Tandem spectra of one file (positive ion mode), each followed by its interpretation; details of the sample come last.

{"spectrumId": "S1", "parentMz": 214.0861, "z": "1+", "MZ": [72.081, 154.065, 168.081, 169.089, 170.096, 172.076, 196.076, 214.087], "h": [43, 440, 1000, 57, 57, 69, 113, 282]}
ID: The ion is C13H12NO2+. Observed at 1.8 min.
Fragment ions: 154.065 C11H8N+ (C2H4O2 lost); 168.081 C12H10N+ (CH2O2 lost); 170.096 C12H12N+ (CO2 lost); 172.076 C11H10NO+ (C2H2O lost); 196.076 C13H10NO+ (H2O lost); 214.087 C13H12NO2+ (precursor)

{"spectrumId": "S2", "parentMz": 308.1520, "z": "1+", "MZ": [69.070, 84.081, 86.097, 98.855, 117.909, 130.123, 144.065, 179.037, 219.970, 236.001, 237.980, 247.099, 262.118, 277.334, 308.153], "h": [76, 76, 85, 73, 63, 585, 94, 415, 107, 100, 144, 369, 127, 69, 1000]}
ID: Best structure, with high confidence: Cletoquine, CC(CCCNCCO)Nc1ccnc2cc(Cl)ccc12 (C16H22ClN3O, [M+H]+). Class: Quinolines and derivatives. Observed at 1.6 min.
Candidates for C16H22ClN3O [M+H]+, with the chance of each: Cletoquine, CC(CCCNCCO)Nc1ccnc2cc(Cl)ccc12: 0.93; not listed: 0.07
Fragment ions: 69.070 C5H9+; 84.081 C5H10N+; 86.097 C5H12N+; 130.123 C7H16NO+ (C9H7ClN2 lost); 179.037 C9H8ClN2+ (C7H15NO lost); 247.099 C14H16ClN2+ (C2H7NO lost); 308.153 C16H23ClN3O+ (precursor)

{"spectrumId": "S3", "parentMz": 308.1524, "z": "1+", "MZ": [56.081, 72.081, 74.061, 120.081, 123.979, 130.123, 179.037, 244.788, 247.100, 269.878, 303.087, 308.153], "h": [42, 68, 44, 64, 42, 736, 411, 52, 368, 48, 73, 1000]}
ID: Best structure, with high confidence: Cletoquine, CC(CCCNCCO)Nc1ccnc2cc(Cl)ccc12 (C16H22ClN3O, [M+H]+). Class: Quinolines and derivatives. Observed at 1.1 min.
Candidates for C16H22ClN3O [M+H]+, with the chance of each: Cletoquine, CC(CCCNCCO)Nc1ccnc2cc(Cl)ccc12: 0.96; not listed: 0.04
Fragment ions: 72.081 C4H10N+; 74.061 C3H8NO+; 120.081 C8H10N+ (C8H13ClN2O lost); 130.123 C7H16NO+ (C9H7ClN2 lost); 179.037 C9H8ClN2+ (C7H15NO lost); 247.100 C14H16ClN2+ (C2H7NO lost); 308.153 C16H23ClN3O+ (precursor)

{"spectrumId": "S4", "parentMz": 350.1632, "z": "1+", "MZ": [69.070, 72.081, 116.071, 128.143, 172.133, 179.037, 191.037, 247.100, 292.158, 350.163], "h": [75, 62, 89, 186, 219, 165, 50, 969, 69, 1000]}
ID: Likely formula C18H24ClN3O2 ([M+H]+, ion C18H25ClN3O2+). Class: Quinolines and derivatives. Observed at 2.2 min.
Candidates for C18H24ClN3O2 [M+H]+, with the chance of each: CCN(CCCC(C)Nc1ccnc2cc(Cl)ccc12)CC(=O)O (in silico): 0.19; not listed: 0.81
Fragment ions: 69.070 C5H9+; 72.081 C4H10N+; 116.071 C5H10NO2+; 128.143 C8H18N+; 172.133 C9H18NO2+ (C9H7ClN2 lost); 179.037 C9H8ClN2+ (C9H17NO2 lost); 191.037 C10H8ClN2+ (C8H17NO2 lost); 247.100 C14H16ClN2+ (C4H9NO2 lost); 292.158 C16H23ClN3+ (C2H2O2 lost); 350.163 C18H25ClN3O2+ (precursor)

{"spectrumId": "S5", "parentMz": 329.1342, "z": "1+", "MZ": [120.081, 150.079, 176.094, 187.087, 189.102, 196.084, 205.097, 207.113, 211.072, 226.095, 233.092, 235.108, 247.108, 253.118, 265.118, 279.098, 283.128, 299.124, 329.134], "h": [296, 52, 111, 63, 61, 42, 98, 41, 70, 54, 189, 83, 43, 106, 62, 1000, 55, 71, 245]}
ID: Likely formula C14H20N2O7 ([M+H]+, ion C14H21N2O7+). Class: Carboxylic acids and derivatives. Observed at 2.0 min.
Candidates for C14H20N2O7 [M+H]+, with the chance of each: CC=C(NC1=C(OC)C(=NCC(=O)O)CC(O)(CO)C1)C(=O)O: 0.21; COC1=C(NC(C(=O)O)C(C)O)C=C(CO)CC1=NCC(=O)O (in silico): 0.07; not listed: 0.72
Fragment ions: 120.081 C8H10N+; 176.094 C10H12N2O+•; 187.087 C11H11N2O+ (C3H10O6 lost); 189.102 C11H13N2O+ (C3H8O6 lost); 205.097 C11H13N2O2+ (C3H8O5 lost); 207.113 C11H15N2O2+ (C3H6O5 lost); 211.072 C9H11N2O4+ (C5H10O3 lost); 233.092 C12H13N2O3+ (C2H8O4 lost); 235.108 C12H15N2O3+ (C2H6O4 lost); 247.108 C13H15N2O3+ (CH6O4 lost); 253.118 C12H17N2O4+ (C2H4O3 lost); 265.118 C13H17N2O4+ (CH2O2 + H2O lost); 279.098 C13H15N2O5+ (CH6O2 lost); 283.128 C13H19N2O5+ (CH2O2 lost); 299.124 C13H19N2O6+ (CH2O lost); 329.134 C14H21N2O7+ (precursor)

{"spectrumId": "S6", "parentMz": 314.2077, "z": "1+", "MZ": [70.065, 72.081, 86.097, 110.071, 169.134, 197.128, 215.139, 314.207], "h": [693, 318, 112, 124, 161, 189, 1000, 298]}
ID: Likely formula C15H27N3O4 ([M+H]+, ion C15H28N3O4+). Observed at 1.0 min.
Candidates for C15H27N3O4 [M+H]+, with the chance of each: Val-Pro-Val, CC(C)C(N)C(=O)N1CCCC1C(=O)NC(C(=O)O)C(C)C: 0.22; Pro-Val-Val, CC(C)C(NC(=O)C(NC(=O)C1CCCN1)C(C)C)C(=O)O: 0.08; Val-Val-Pro, CC(C)C(N)C(=O)NC(C(=O)N1CCCC1C(=O)O)C(C)C: 0.06; not listed: 0.64
Fragment ions: 70.065 C4H8N+; 72.081 C4H10N+; 86.097 C5H12N+; 110.071 C5H8N3+; 169.134 C9H17N2O+ (C6H11NO3 lost); 197.128 C10H17N2O2+ (C5H11NO2 lost); 215.139 C10H19N2O3+ (C5H9NO lost); 314.207 C15H28N3O4+ (precursor)

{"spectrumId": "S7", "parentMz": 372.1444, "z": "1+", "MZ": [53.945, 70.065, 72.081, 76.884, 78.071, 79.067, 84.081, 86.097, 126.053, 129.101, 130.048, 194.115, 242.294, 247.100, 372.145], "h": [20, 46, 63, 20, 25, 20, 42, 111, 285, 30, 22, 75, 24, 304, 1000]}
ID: Likely formula C18H24ClN3O2 ([M+Na]+, ion C18H24ClN3NaO2+). Class: Quinolines and derivatives. This ion alone may not settle the call. Observed at 2.2 min.
Fragment ions: 70.065 C4H8N+; 72.081 C4H10N+; 84.081 C5H10N+; 86.097 C5H12N+; 126.053 C4H9NNaO2+; 194.115 C9H17NNaO2+ (C9H7ClN2 lost); 247.100 C14H16ClN2+ (C4H8NNaO2 lost); 372.145 C18H24ClN3NaO2+ (precursor)

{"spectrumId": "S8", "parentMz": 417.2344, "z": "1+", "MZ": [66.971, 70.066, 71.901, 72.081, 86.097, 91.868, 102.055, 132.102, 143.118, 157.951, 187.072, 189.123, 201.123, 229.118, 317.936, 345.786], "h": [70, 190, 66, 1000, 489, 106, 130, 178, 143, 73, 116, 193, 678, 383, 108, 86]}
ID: Likely formula C18H32N4O7 ([M+H]+, ion C18H33N4O7+). Observed at 2.1 min.
Fragment ions: 70.066 C4H8N+; 72.081 C4H10N+; 86.097 C5H12N+; 102.055 C4H8NO2+; 132.102 C6H14NO2+; 143.118 C7H15N2O+; 187.072 C7H11N2O4+; 189.123 C8H17N2O3+; 201.123 C9H17N2O3+; 229.118 C10H17N2O4+ (C8H16N2O3 lost)

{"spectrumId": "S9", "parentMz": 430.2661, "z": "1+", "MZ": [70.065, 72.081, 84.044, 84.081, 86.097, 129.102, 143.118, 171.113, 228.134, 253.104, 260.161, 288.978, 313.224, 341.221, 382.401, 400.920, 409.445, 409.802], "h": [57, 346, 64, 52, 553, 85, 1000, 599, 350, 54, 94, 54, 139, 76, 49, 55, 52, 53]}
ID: Likely formula C19H35N5O6 ([M+H]+, ion C19H36N5O6+). Class: Polypeptides. Observed at 2.1 min.
Fragment ions: 70.065 C4H8N+; 72.081 C4H10N+; 84.044 C4H6NO+; 84.081 C5H10N+; 86.097 C5H12N+; 129.102 C6H13N2O+; 143.118 C7H15N2O+; 171.113 C8H15N2O2+; 228.134 C10H18N3O3+; 260.161 C11H22N3O4+ (C8H14N2O2 lost); 313.224 C15H29N4O3+ (C4H7NO3 lost)

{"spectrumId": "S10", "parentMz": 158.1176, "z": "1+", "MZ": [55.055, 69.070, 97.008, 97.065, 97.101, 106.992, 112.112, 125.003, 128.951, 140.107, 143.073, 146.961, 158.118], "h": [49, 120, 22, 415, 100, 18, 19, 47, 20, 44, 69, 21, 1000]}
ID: The ion is C8H16NO2+. Observed at 1.9 min.
Fragment ions: 55.055 C4H7+ (C4H9NO2 lost); 69.070 C5H9+ (C3H7NO2 lost); 97.065 C6H9O+ (C2H7NO lost); 97.101 C7H13+ (CH3NO2 lost); 112.112 C7H14N+ (CH2O2 lost); 140.107 C8H14NO+ (H2O lost); 158.118 C8H16NO2+ (precursor)

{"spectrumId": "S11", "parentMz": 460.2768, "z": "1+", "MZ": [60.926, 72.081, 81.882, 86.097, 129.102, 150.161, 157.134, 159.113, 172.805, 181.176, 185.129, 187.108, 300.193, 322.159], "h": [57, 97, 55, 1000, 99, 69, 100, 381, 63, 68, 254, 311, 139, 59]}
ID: Likely formula C20H37N5O7 ([M+H]+, ion C20H38N5O7+). Class: Carboxylic acids and derivatives. Observed at 2.1 min.
Candidates for C20H37N5O7 [M+H]+, with the chance of each: CCC(C)C(NC(=O)C(NC(=O)C(N)CO)C(C)C)C(=O)NC(C)C(=O)NC(C)C(=O)O (in silico): 0.11; not listed: 0.89
Fragment ions: 72.081 C4H10N+; 86.097 C5H12N+; 129.102 C6H13N2O+; 157.134 C8H17N2O+; 159.113 C7H15N2O2+; 185.129 C9H17N2O2+; 187.108 C8H15N2O3+; 300.193 C14H26N3O4+ (C6H12N2O3 lost)

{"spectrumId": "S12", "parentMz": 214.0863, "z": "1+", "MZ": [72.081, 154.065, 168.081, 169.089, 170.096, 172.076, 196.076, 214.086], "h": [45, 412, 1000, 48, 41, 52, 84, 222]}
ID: Likely formula C13H11NO2 ([M+H]+, ion C13H12NO2+). Observed at 2.1 min.
Fragment ions: 154.065 C11H8N+ (C2H4O2 lost); 168.081 C12H10N+ (CH2O2 lost); 170.096 C12H12N+ (CO2 lost); 172.076 C11H10NO+ (C2H2O lost); 196.076 C13H10NO+ (H2O lost); 214.086 C13H12NO2+ (precursor)

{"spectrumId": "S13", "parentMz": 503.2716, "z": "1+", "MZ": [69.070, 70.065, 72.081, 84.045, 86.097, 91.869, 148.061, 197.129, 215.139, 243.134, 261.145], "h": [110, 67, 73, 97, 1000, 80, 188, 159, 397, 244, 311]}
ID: The ion is C22H39N4O9+. Class: Polypeptides. Observed at 2.1 min.
Fragment ions: 69.070 C5H9+; 70.065 C4H8N+; 72.081 C4H10N+; 84.045 C4H6NO+; 86.097 C5H12N+; 148.061 C5H10NO4+; 197.129 C10H17N2O2+; 215.139 C10H19N2O3+; 243.134 C11H19N2O4+; 261.145 C11H21N2O5+

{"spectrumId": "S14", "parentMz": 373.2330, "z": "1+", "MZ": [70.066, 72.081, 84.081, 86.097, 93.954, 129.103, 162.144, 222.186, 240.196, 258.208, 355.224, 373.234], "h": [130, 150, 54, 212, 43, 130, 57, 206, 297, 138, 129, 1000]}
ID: Ion C18H33N2O6+; neutral C18H32N2O6, RDBE 4; structure open. Observed at 2.1 min.
Fragment ions: 70.066 C4H8N+; 72.081 C4H10N+; 84.081 C5H10N+; 86.097 C5H12N+; 129.103 C6H13N2O+; 222.186 C14H24NO+ (C4H9NO5 lost); 240.196 C14H26NO2+ (C4H7NO4 lost); 355.224 C18H31N2O5+ (H2O lost); 373.234 C18H33N2O6+ (precursor)

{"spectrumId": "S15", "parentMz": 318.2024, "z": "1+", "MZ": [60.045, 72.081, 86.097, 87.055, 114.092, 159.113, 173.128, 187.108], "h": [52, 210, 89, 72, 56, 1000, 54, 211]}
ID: Likely formula C14H27N3O5 ([M+H]+, ion C14H28N3O5+). Class: Carboxylic acids and derivatives. Observed at 1.9 min.
Candidates for C14H27N3O5 [M+H]+, with the chance of each: Ser-Val-Leu, CC(C)CC(NC(=O)C(NC(=O)C(N)CO)C(C)C)C(=O)O: 0.15; Ser-Val-Ile, CCC(C)C(NC(=O)C(NC(=O)C(N)CO)C(C)C)C(=O)O: 0.12; not listed: 0.73
Fragment ions: 60.045 C2H6NO+; 72.081 C4H10N+; 86.097 C5H12N+; 87.055 C3H7N2O+; 114.092 C6H12NO+; 159.113 C7H15N2O2+ (C7H13NO3 lost); 173.128 C8H17N2O2+ (C6H11NO3 lost); 187.108 C8H15N2O3+ (C6H13NO2 lost)

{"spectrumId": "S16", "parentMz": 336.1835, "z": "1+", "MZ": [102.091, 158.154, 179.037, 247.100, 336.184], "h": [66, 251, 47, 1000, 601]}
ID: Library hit: Hydroxychloroquine; C18H26ClN3O; [M+H]+; CCN(CCO)CCCC(C)Nc1ccnc2cc(Cl)ccc12. Observed at 1.6 min.
Fragment ions: 102.091 C5H12NO+; 158.154 C9H20NO+ (C9H7ClN2 lost); 179.037 C9H8ClN2+ (C9H19NO lost); 247.100 C14H16ClN2+ (C4H11NO lost); 336.184 C18H27ClN3O+ (precursor)

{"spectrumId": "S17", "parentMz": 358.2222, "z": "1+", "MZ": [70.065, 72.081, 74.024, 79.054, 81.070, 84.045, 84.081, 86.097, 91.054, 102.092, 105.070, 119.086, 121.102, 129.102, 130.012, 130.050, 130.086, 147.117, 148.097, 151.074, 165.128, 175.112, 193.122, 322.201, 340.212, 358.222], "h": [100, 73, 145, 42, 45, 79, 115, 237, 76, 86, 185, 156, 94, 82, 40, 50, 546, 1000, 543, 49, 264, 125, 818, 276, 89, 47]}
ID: Likely formula C18H31NO6 ([M+H]+, ion C18H32NO6+). Observed at 2.2 min.
Fragment ions: 70.065 C4H8N+; 72.081 C4H10N+; 74.024 C2H4NO2+; 79.054 C6H7+; 81.070 C6H9+; 84.045 C4H6NO+; 84.081 C5H10N+; 86.097 C5H12N+; 91.054 C7H7+; 102.092 C5H12NO+; 105.070 C8H9+; 119.086 C9H11+; 121.102 C9H13+; 130.050 C5H8NO3+; 130.086 C6H12NO2+; 147.117 C11H15+; 148.097 C6H14NO3+; 165.128 C11H17O+ (C7H15NO5 lost); 175.112 C12H15O+ (C6H17NO5 lost); 193.122 C12H17O2+ (C6H15NO4 lost); 322.201 C18H28NO4+ (2 H2O lost); 340.212 C18H30NO5+ (H2O lost); 358.222 C18H32NO6+ (precursor)

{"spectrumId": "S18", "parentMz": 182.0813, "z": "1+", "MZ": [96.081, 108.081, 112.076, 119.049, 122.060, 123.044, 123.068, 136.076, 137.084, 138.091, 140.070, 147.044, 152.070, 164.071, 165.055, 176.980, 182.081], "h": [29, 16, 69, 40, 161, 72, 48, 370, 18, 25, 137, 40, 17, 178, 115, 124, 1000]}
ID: Likely formula C9H11NO3 ([M+H]+, ion C9H12NO3+). Observed at 2.1 min.
Fragment ions: 96.081 C6H10N+ (C3H2O3 lost); 108.081 C7H10N+ (C2H2O3 lost); 112.076 C6H10NO+ (C3H2O2 lost); 119.049 C8H7O+ (CH5NO2 lost); 122.060 C7H8NO+ (C2H4O2 lost); 123.044 C7H7O2+ (C2H5NO lost); 123.068 C7H9NO+•; 136.076 C8H10NO+ (CH2O2 lost); 138.091 C8H12NO+ (CO2 lost); 140.070 C7H10NO2+ (C2H2O lost); 147.044 C9H7O2+ (H2O + NH3 lost); 164.071 C9H10NO2+ (H2O lost); 165.055 C9H9O3+ (NH3 lost); 182.081 C9H12NO3+ (precursor)

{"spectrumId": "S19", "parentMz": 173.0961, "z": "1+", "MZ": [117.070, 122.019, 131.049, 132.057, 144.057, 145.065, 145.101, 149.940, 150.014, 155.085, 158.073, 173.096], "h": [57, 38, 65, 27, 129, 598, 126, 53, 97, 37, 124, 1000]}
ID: The ion is C12H13O+. Observed at 1.8 min.
Fragment ions: 117.070 C9H9+ (C3H4O lost); 131.049 C9H7O+ (C3H6 lost); 144.057 C10H8O+•; 145.065 C10H9O+ (C2H4 lost); 145.101 C11H13+ (CO lost); 155.085 C12H11+ (H2O lost); 158.073 C11H10O+•; 173.096 C12H13O+ (precursor)

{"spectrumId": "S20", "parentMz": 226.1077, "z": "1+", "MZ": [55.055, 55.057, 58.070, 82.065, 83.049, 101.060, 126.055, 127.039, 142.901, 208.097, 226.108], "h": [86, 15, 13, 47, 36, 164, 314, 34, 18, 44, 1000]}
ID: Likely formula C11H15NO4 ([M+H]+, ion C11H16NO4+). Observed at 0.9 min.
Candidates for C11H15NO4 [M+H]+, with the chance of each: 5-(3-hydroxy-2-methyl-4-oxo-1-pyridinyl)pentanoic acid, Cc1c(O)c(=O)ccn1CCCCC(=O)O: 0.17; Cc1cc(O)cc(=O)n1CCCCC(=O)O (in silico): 0.06; not listed: 0.77
Fragment ions: 55.055 C4H7+ (C7H9NO4 lost); 82.065 C5H8N+ (C6H8O4 lost); 83.049 C5H7O+ (C6H9NO3 lost); 101.060 C5H9O2+ (C6H7NO2 lost); 126.055 C6H8NO2+ (C5H8O2 lost); 127.039 C6H7O3+ (C5H9NO lost); 208.097 C11H14NO3+ (H2O lost); 226.108 C11H16NO4+ (precursor)

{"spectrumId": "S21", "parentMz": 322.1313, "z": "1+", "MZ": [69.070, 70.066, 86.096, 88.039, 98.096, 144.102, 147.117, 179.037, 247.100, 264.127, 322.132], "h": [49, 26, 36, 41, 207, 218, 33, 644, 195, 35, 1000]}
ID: Likely formula C16H20ClN3O2 ([M+H]+, ion C16H21ClN3O2+). Class: Quinolines and derivatives. Observed at 2.2 min.
Candidates for C16H20ClN3O2 [M+H]+, with the chance of each: CC(CCCNC(=O)CO)Nc1ccnc2cc(Cl)ccc12: 0.15; CC(CCCNCC(=O)O)Nc1ccnc2cc(Cl)ccc12 (in silico): 0.13; not listed: 0.72
Fragment ions: 69.070 C5H9+; 70.066 C4H8N+; 86.096 C5H12N+; 88.039 C3H6NO2+; 98.096 C6H12N+; 144.102 C7H14NO2+ (C9H7ClN2 lost); 147.117 C11H15+ (C5H6ClN3O2 lost); 179.037 C9H8ClN2+ (C7H13NO2 lost); 247.100 C14H16ClN2+ (C2H5NO2 lost); 264.127 C14H19ClN3+ (C2H2O2 lost); 322.132 C16H21ClN3O2+ (precursor)

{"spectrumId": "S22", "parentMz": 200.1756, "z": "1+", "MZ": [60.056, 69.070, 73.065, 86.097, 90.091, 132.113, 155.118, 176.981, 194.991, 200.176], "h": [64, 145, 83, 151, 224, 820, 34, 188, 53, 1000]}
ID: Likely formula C10H21N3O ([M+H]+, ion C10H22N3O+). Class: Organonitrogen compounds. Observed at 2.0 min.
Candidates for C10H21N3O [M+H]+, with the chance of each: CC(C)=CCNC(=N)NCCCCO (in silico): 0.13; CC(C)=CCN(CCCCO)C(=N)N (in silico): 0.03; not listed: 0.84
Fragment ions: 69.070 C5H9+ (C5H13N3O lost); 73.065 C4H9O+ (C6H13N3 lost); 86.097 C5H12N+ (C5H10N2O lost); 90.091 C4H12NO+ (C6H10N2 lost); 132.113 C5H14N3O+ (C5H8 lost); 155.118 C8H15N2O+ (C2H7N lost); 200.176 C10H22N3O+ (precursor)

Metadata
Source: Homo sapiens
Acquired on: Q Exactive
Sample metadata: time: 14 days after diet start; treatment: Rox diet; material: feces; clinical group: rheumatoid arthritis
Project: Pilot Data - Human Rheumatoid arthritis
Tags: blood serum, blood plasma, fecal, human, metabolomics
Accession: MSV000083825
